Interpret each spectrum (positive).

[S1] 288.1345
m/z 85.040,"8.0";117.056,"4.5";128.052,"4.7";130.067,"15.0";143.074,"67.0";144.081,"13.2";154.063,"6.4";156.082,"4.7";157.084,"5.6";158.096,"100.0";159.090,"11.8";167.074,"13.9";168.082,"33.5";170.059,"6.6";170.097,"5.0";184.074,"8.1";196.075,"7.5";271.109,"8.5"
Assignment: Ion formula C15H18N3O3+; adduct and structure open. Likely class: Carboxylic acids and derivatives. Elutes at 6.8 min.
Fragment ions: 271.109 C15H15N2O3+ loss of NH3 | 170.097 C12H12N+ | 170.059 C11H8NO+ | 168.082 C12H10N+ | 167.074 C12H9N+• | 158.096 C11H12N+ | 156.082 C11H10N+ | 144.081 C10H10N+ | 143.074 C10H9N+• | 85.040 C3H5N2O+

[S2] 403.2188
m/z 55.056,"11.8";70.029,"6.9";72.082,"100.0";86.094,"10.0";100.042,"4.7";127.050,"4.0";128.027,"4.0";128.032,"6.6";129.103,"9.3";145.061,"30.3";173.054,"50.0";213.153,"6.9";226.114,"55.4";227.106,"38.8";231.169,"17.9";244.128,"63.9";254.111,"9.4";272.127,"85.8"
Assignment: Likely formula C17H30N4O7 ([M+H]+, ion C17H31N4O7+). Elutes at 7.6 min.
Fragment ions: 244.128 C10H18N3O4+ | 227.106 C15H15O2+ | 145.061 C5H9N2O3+ | 129.103 C6H13N2O+ | 72.082 C4H10N+ | 70.029 C3H4NO+

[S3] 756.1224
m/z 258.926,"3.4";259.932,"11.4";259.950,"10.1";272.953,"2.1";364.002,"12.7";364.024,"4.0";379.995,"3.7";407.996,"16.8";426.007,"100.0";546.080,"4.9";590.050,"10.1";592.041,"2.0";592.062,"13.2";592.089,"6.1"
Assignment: Not annotated. Elutes at 9.0 min.

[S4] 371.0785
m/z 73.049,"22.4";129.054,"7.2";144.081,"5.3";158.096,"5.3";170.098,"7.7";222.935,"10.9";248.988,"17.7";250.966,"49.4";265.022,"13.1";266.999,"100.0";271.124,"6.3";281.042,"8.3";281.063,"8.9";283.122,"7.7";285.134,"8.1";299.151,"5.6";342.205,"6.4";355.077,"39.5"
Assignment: Not annotated. Elutes at 8.6 min.

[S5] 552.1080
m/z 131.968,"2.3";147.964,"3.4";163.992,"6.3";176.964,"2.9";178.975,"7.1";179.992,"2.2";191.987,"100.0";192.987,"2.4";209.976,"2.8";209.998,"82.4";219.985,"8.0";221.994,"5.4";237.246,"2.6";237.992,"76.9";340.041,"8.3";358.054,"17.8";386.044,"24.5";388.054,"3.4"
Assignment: Unassigned. Elutes at 9.0 min.

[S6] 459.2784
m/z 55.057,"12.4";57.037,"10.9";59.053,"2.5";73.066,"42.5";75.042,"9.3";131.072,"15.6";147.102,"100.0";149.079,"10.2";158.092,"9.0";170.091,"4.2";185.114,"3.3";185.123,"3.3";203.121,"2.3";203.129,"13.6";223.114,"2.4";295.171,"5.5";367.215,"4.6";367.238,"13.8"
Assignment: Ion formula C20H43O11+; adduct and structure open. This ion alone may not settle the call. Elutes at 8.7 min.
Fragment ions: 203.129 C10H19O4+ | 147.102 C7H15O3+

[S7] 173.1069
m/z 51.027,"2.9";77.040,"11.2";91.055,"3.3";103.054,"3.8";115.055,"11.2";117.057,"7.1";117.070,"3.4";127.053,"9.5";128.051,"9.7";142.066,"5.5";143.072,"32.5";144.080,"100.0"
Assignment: Ion formula C11H13N2+; adduct and structure open. Likely class: Indoles and derivatives. Elutes at 7.2 min.
Fragment ions: 144.080 C10H10N+ loss of CH3N | 142.066 C10H8N+ loss of CH5N | 128.051 C9H6N+ loss of C2H7N | 115.055 C9H7+ loss of C2H6N2 | 77.040 C6H5+ loss of C5H8N2

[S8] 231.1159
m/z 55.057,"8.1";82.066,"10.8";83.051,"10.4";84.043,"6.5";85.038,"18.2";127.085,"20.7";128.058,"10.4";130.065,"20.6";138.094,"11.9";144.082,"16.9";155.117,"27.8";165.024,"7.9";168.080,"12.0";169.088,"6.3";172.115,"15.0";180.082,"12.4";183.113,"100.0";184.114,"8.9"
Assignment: Likely formula C10H18N2O2S ([M+H]+, ion C10H19N2O2S+). Elutes at 9.1 min.
Fragment ions: 183.113 C9H15N2O2+ loss of CH4S | 172.115 C9H18NS+ loss of CHNO2 | 155.117 C8H15N2O+ loss of C2H4OS | 144.082 C10H10N+ loss of H9NO2S | 130.065 C9H8N+ | 84.043 C4H6NO+ | 82.066 C5H8N+

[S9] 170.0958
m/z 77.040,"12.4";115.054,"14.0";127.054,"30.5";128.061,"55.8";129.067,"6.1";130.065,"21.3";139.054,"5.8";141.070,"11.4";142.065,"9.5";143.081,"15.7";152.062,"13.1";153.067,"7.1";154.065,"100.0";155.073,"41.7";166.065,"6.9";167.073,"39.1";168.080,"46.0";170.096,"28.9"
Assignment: Ion formula C12H12N+; adduct and structure open. Elutes at 8.3 min.
Fragment ions: 170.096 C12H12N+ (precursor) | 155.073 C11H9N+• | 154.065 C11H8N+ loss of CH4 | 152.062 C12H8+• | 142.065 C10H8N+ loss of C2H4 | 141.070 C11H9+ loss of CH3N | 139.054 C11H7+ loss of CH5N | 130.065 C9H8N+ loss of C3H4 | 127.054 C10H7+ loss of C2H5N | 115.054 C9H7+ loss of C3H5N

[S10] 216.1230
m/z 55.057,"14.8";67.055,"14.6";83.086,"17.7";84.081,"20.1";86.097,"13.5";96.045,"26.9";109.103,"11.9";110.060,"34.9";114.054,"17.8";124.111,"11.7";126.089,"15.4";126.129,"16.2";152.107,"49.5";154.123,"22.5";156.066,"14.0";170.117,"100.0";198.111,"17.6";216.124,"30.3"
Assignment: Ion formula C10H18NO4+; adduct and structure open. Elutes at 8.1 min.
Fragment ions: 216.124 C10H18NO4+ (precursor) | 198.111 C10H16NO3+ loss of H2O | 170.117 C9H16NO2+ loss of CH2O2 | 156.066 C7H10NO3+ loss of C3H8O | 154.123 C9H16NO+ loss of CH2O3 | 152.107 C9H14NO+ loss of CH2O2 + H2O | 126.129 C8H16N+ loss of C2H2O4 | 124.111 C8H14N+ loss of C2H4O4 | 114.054 C5H8NO2+ | 110.060 C6H8NO+ | 96.045 C5H6NO+ | 86.097 C5H12N+ | 84.081 C5H10N+ | 83.086 C6H11+ | 67.055 C5H7+

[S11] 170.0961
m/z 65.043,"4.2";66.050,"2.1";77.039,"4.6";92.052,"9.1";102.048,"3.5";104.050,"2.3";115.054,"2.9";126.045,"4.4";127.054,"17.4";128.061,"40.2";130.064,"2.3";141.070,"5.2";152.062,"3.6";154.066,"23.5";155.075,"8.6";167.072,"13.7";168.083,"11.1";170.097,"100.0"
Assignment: Ion formula C12H12N+; adduct and structure open. Elutes at 9.1 min.
Fragment ions: 170.097 C12H12N+ (precursor) | 154.066 C11H8N+ loss of CH4 | 141.070 C11H9+ loss of CH3N | 128.061 C10H8+• | 127.054 C10H7+ loss of C2H5N | 126.045 C10H6+• | 115.054 C9H7+ loss of C3H5N | 104.050 C7H6N+ loss of C5H6 | 77.039 C6H5+ loss of C6H7N

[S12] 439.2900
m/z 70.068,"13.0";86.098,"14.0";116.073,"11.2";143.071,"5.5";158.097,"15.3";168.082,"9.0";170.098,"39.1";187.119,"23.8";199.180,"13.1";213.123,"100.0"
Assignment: Likely formula C22H38N4O5 ([M+H]+, ion C22H39N4O5+). Likely class: Polypeptides. Elutes at 8.7 min.
Structure candidates for C22H38N4O5 [M+H]+, most likely first: CCC(C)C(N)C(=O)NC(CC(C)C)C(=O)N1CCCC1C(=O)N1CCCC1C(=O)O 0.06 | CCC(C)C(NC(=O)C(N)CC(C)C)C(=O)N1CCCC1C(=O)N1CCCC1C(=O)O (in silico) 0.04 | CCC(C)C(N)C(=O)NC(C(=O)N1CCCC1C(=O)N1CCCC1C(=O)O)C(C)CC (in silico) 0.03 | CC(C)CC(N)C(=O)NC(CC(C)C)C(=O)N1CCCC1C(=O)N1CCCC1C(=O)O (in silico) 0.03 | other 0.84
Fragment ions: 213.123 C10H17N2O3+ | 199.180 C11H23N2O+ | 187.119 C7H15N4O2+ | 168.082 C12H10N+ | 158.097 C11H12N+ | 143.071 C7H11O3+

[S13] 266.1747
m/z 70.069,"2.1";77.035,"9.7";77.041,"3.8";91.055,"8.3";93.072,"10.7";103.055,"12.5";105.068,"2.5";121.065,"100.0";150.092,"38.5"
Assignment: Likely formula C15H23NO3 ([M+H]+, ion C15H24NO3+). Elutes at 8.1 min.
Structure candidates for C15H23NO3 [M+H]+, most likely first: O=C(CCCCCCO)NCCc1ccc(O)cc1 (in silico) 0.05 | CCCCC(O)CC(=O)NCCc1ccc(O)cc1 (in silico) 0.04 | COc1cccc(CNC(=O)CCCCCCO)c1 (in silico) 0.03 | other 0.88
Fragment ions: 150.092 C9H12NO+ | 121.065 C8H9O+ | 103.055 C8H7+ | 91.055 C7H7+

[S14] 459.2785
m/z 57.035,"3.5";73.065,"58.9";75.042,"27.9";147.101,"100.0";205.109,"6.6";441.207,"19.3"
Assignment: Likely formula C20H42O11 ([M+H]+, ion C20H43O11+). Elutes at 8.2 min.
Fragment ions: 147.101 C7H15O3+ | 73.065 C4H9O+

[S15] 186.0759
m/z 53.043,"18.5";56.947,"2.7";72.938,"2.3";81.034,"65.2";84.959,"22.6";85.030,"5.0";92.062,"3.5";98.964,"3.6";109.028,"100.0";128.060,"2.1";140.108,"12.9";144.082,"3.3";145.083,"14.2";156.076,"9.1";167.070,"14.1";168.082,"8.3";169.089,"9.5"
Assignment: Ion formula C8H12NO4+; adduct and structure open. This ion alone may not settle the call. Elutes at 8.2 min.
Fragment ions: 109.028 C6H5O2+ loss of C2H7NO2 | 81.034 C5H5O+

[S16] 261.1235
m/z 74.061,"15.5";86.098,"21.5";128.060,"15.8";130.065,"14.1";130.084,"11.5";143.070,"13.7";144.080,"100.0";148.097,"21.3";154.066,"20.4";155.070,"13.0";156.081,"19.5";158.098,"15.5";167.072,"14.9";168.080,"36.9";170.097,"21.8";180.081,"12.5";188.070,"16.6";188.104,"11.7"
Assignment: Likely formula C14H16N2O3 ([M+H]+, ion C14H17N2O3+). Likely class: Harmala alkaloids. Elutes at 6.2 min.
Fragment ions: 188.070 C11H10NO2+ loss of C3H7NO | 180.081 C13H10N+ loss of CH7NO3 | 170.097 C12H12N+ loss of C2H5NO3 | 167.072 C9H11O3+ loss of C5H6N2 | 158.098 C11H12N+ | 156.081 C11H10N+ | 155.070 C8H11O3+ | 154.066 C11H8N+ | 144.080 C10H10N+ | 143.070 C7H11O3+ | 130.065 C9H8N+ | 86.098 C5H12N+

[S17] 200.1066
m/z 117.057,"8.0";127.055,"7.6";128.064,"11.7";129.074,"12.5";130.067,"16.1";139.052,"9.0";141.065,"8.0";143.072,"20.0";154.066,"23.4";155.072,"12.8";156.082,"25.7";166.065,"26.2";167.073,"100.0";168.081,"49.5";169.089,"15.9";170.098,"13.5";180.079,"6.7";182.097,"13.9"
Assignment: Ion formula C13H14NO+; adduct and structure open. Elutes at 8.3 min.
Fragment ions: 182.097 C13H12N+ loss of H2O | 169.089 C12H11N+• | 168.081 C12H10N+ loss of CH4O | 167.073 C12H9N+• | 166.065 C12H8N+ loss of CH6O | 155.072 C11H9N+• | 154.066 C11H8N+ loss of C2H6O | 127.055 C10H7+ loss of C3H7NO

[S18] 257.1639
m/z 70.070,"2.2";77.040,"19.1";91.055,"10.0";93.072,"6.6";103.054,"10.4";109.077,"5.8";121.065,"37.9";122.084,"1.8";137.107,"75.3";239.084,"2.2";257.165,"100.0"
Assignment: Ion formula C16H21N2O+; adduct and structure open. Elutes at 7.8 min.
Fragment ions: 257.165 C16H21N2O+ (precursor) | 137.107 C8H13N2+ | 121.065 C8H9O+ | 109.077 C6H9N2+ | 103.054 C8H7+ | 91.055 C7H7+

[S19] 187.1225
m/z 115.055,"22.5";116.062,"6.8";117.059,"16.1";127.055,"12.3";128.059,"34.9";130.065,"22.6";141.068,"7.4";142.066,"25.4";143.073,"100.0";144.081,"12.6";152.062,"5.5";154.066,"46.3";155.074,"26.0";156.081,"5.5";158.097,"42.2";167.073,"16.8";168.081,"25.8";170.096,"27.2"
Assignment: Ion formula C12H15N2+; adduct and structure open. Elutes at 8.3 min.
Fragment ions: 170.096 C12H12N+ loss of NH3 | 158.097 C11H12N+ loss of CH3N | 156.081 C11H10N+ loss of CH5N | 155.074 C11H9N+• | 144.081 C10H10N+ loss of C2H5N | 143.073 C10H9N+• | 142.066 C10H8N+ loss of C2H7N | 130.065 C9H8N+ loss of C3H7N | 127.055 C10H7+ loss of C2H8N2 | 117.059 C8H7N+• | 115.055 C9H7+ loss of C3H8N2

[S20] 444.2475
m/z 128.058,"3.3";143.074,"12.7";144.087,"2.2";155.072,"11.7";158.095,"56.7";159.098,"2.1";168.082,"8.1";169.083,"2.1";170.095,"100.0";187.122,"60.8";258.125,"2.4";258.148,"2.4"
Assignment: Ion formula C22H35N3NaO5+; adduct and structure open. This ion alone may not settle the call. Elutes at 8.7 min.
Fragment ions: 187.122 C10H16N2Na+ | 170.095 C10H13NNa+ | 158.095 C9H13NNa+ | 155.072 C9H10NNa+• | 143.074 C10H9N+•

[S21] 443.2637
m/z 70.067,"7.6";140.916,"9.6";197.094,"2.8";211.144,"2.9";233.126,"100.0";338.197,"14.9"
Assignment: Ion formula C22H36N4NaO4+; adduct and structure open. Elutes at 7.8 min.

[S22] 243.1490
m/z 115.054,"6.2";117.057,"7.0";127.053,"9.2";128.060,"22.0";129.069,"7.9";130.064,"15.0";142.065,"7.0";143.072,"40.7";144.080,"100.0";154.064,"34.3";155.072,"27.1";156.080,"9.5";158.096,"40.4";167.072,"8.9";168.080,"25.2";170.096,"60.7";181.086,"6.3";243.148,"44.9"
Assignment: Likely formula C15H18N2O ([M+H]+, ion C15H19N2O+). Elutes at 8.3 min.
Fragment ions: 243.148 C15H19N2O+ (precursor) | 170.096 C12H12N+ loss of C3H7NO | 168.080 C12H10N+ loss of C3H9NO | 158.096 C11H12N+ loss of C4H7NO | 155.072 C11H9N+• | 144.080 C10H10N+ loss of C5H9NO | 143.072 C10H9N+• | 142.065 C10H8N+ | 130.064 C9H8N+ | 129.069 C10H9+ | 115.054 C9H7+

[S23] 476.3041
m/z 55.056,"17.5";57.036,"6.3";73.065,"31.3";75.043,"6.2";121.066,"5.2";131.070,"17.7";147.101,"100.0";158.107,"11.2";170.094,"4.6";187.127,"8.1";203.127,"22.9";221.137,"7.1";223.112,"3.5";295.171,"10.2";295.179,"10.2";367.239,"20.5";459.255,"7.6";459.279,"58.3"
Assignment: Likely formula C20H42O11 ([M+NH4]+, ion C20H46NO11+). Likely class: Glycerolipids. Elutes at 8.7 min.
Fragment ions: 459.279 C20H43O11+ loss of NH3 | 203.127 C10H19O4+ | 147.101 C7H15O3+ | 131.070 C6H11O3+ | 121.066 C8H9O+ | 73.065 C4H9O+

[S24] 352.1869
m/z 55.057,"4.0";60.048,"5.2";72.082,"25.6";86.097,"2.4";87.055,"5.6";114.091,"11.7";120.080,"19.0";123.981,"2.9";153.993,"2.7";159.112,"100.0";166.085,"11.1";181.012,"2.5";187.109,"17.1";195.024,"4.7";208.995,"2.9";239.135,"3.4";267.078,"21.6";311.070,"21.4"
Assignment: Likely formula C17H25N3O5 ([M+H]+, ion C17H26N3O5+). Likely class: Polypeptides. Elutes at 8.9 min.
Structure candidates for C17H25N3O5 [M+H]+, most likely first: Ser-Val-Phe, CC(C)C(NC(=O)C(N)CO)C(=O)NC(Cc1ccccc1)C(=O)O 0.46 | other 0.54
Fragment ions: 187.109 C8H15N2O3+ | 159.112 C7H15N2O2+ | 120.080 C8H10N+ | 114.091 C6H12NO+ | 87.055 C3H7N2O+

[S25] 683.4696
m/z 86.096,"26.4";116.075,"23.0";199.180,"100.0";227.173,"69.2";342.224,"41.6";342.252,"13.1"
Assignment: Ion formula C34H63N6O8+; adduct and structure open. Elutes at 7.1 min.
Fragment ions: 199.180 C11H23N2O+ | 86.096 C5H12N+

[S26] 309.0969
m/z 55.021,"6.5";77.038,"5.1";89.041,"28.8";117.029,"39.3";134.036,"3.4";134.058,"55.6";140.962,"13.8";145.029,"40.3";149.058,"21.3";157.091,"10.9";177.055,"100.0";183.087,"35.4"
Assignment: Ion formula C15H17O7+; adduct and structure open. Elutes at 8.8 min.
Fragment ions: 177.055 C10H9O3+ | 145.029 C9H5O2+ | 77.038 C6H5+

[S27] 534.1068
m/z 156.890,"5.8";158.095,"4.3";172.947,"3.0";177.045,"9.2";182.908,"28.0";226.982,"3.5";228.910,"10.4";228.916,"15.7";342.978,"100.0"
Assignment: No annotation. Elutes at 6.9 min.

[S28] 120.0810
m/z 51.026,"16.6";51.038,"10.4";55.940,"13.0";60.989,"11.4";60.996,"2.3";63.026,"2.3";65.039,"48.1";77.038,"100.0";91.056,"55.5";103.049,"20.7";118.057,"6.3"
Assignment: Ion formula C8H10N+; adduct and structure open. Likely class: Benzene and substituted derivatives. Possibly formed in the source. Elutes at 8.5 min.
Fragment ions: 91.056 C7H7+ loss of CH3N | 77.038 C6H5+ loss of C2H5N | 65.039 C5H5+ loss of C3H5N

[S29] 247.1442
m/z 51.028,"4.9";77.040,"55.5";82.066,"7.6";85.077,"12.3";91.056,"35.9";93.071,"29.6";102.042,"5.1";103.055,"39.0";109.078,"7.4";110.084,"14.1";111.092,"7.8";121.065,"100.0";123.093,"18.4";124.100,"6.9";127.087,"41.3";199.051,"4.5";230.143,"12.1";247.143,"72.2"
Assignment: Ion formula C14H19N2O2+; adduct and structure open. Elutes at 8.1 min.
Fragment ions: 247.143 C14H19N2O2+ (precursor) | 230.143 C14H18N2O+• | 127.087 C6H11N2O+ | 123.093 C7H11N2+ | 121.065 C8H9O+ | 111.092 C6H11N2+ | 103.055 C8H7+ | 93.071 C7H9+ | 85.077 C4H9N2+ | 82.066 C5H8N+ | 77.040 C6H5+

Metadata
Source given for the study: vinegar
Instrument: Agilent 5977B,  TripleTOF5600
Sample metadata: material: commercial vinegar
Data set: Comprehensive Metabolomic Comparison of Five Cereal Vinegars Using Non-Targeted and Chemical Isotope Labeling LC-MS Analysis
Keywords: GC-MS, LC-MS
Repository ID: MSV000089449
